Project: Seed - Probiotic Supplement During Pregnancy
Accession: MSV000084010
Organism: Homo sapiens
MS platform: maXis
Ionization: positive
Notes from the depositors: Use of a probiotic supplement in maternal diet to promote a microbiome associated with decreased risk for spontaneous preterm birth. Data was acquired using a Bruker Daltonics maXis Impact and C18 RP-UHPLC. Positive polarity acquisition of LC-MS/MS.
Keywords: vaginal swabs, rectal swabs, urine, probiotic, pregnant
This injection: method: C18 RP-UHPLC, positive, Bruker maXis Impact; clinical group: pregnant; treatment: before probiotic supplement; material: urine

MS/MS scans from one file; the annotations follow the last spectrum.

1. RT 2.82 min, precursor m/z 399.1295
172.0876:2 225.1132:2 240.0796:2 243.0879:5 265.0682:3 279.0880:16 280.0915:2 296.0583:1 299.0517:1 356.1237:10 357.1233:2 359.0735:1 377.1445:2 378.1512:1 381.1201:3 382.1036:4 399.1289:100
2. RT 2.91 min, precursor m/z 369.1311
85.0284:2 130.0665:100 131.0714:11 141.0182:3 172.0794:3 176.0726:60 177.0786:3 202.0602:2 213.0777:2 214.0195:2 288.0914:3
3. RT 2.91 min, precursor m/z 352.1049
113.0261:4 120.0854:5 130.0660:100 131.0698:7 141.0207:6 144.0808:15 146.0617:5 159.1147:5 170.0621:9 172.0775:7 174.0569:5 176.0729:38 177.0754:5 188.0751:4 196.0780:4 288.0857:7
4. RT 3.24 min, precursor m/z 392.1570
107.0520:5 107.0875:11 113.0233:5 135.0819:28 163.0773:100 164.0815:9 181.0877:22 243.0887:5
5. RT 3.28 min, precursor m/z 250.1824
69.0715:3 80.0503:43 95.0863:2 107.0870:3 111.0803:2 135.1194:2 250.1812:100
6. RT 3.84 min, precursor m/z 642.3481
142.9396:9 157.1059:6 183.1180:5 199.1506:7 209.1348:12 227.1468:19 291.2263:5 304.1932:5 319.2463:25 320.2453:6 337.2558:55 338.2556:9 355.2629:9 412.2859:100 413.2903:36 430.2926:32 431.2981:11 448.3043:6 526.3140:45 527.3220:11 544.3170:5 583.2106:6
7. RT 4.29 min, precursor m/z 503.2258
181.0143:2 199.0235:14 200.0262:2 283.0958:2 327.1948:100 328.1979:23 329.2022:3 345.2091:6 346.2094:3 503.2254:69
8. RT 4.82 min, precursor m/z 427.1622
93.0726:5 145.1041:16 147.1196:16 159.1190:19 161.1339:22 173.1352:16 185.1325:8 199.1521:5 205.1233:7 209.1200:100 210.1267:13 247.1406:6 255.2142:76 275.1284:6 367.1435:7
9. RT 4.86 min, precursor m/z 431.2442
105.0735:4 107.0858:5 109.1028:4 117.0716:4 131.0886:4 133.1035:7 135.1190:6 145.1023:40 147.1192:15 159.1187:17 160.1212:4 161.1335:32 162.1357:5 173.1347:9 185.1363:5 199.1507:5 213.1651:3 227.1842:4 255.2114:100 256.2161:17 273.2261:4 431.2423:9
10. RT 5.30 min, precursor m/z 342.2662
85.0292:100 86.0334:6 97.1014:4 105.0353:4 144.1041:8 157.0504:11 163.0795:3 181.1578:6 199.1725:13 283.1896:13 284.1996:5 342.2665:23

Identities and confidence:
1 (399.1295): Level 3: C17H20N4O6 | [M+Na]+ | Riboflavin or isomer | Cc1cc2nc3c(=O)[nH]c(=O)nc-3n(CC(O)C(O)C(O)CO)c2cc1C. Compound class: Organoheterocyclic compounds > Pteridines and derivatives.
2 (369.1311): C16H21N2O8+; most likely C16H17NO8 as [M+NH4]+. No structure assigned.
Possible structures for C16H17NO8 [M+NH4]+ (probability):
  O=C(O)Cc1cn(C2OC(C(=O)O)C(O)C(O)C2O)c2ccccc12 (in silico): 0.13
  Indolylacetylglucuronide, O=C(Cc1c[nH]c2ccccc12)OC1OC(C(=O)O)C(O)C(O)C1O: 0.05
  not listed: 0.82
3 (352.1049): Fragments: 176.0729 C10H10NO2+, 172.0775 C11H10NO+, 170.0621 C11H8NO+, 144.0808 C10H10N+, 141.0207 C6H5O4+, 130.0660 C9H8N+. C16H18NO8+; most likely C16H17NO8 as [M+H]+. No structure assigned.
Possible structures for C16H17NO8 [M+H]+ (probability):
  O=C(O)Cc1cn(C2OC(C(=O)O)C(O)C(O)C2O)c2ccccc12 (in silico): 0.19
  Indolylacetylglucuronide, O=C(Cc1c[nH]c2ccccc12)OC1OC(C(=O)O)C(O)C(O)C1O: 0.04
  not listed: 0.77
4 (392.1570): C16H26NO10+; most likely C16H22O10 as [M+NH4]+. No structure assigned.
Possible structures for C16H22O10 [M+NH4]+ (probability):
  CC(=CC1C(C(=O)OC2OC(C(=O)O)C(O)C(O)C2O)C1(C)C)C(=O)O: 0.13
  not listed: 0.87
5 (250.1824): Composition C15H24NO2+; not identified further.
Possible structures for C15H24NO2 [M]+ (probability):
  10-pyridin-1-ium-1-yldecanoic acid, O=C(O)CCCCCCCCC[n+]1ccccc1: 0.24
  not listed: 0.76
6 (642.3481): Composition C32H52NO12+; not identified further. Likely class: Steroids and steroid derivatives.
7 (503.2258): C25H36NaO9+; most likely C25H36O9 as [M+Na]+. No structure assigned.
Possible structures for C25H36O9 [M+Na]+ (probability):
  11-Oxo-androsterone glucuronide, CC12CC(=O)C3C(CCC4CC(OC5OC(C(=O)O)C(O)C(O)C5O)CCC43C)C1CCC2=O: 0.22
  not listed: 0.78
8 (427.1622): Composition C20H27O10+; not identified further.
9 (431.2442): Composition C25H35O6+; not identified further. Likely class: Steroids and steroid derivatives.
Possible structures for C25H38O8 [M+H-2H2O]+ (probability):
  Androsterone glucuronide, CC12CCC3C(CCC4CC(OC5OC(C(=O)O)C(O)C(O)C5O)CCC43C)C1CCC2=O: 0.30
  not listed: 0.70
10 (342.2662): Peaks explained: 199.1725 C12H23O2+, 157.0504 C7H9O4+, 85.0292 C4H5O2+. Composition C19H36NO4+; not identified further. Likely class: Fatty Acyls.
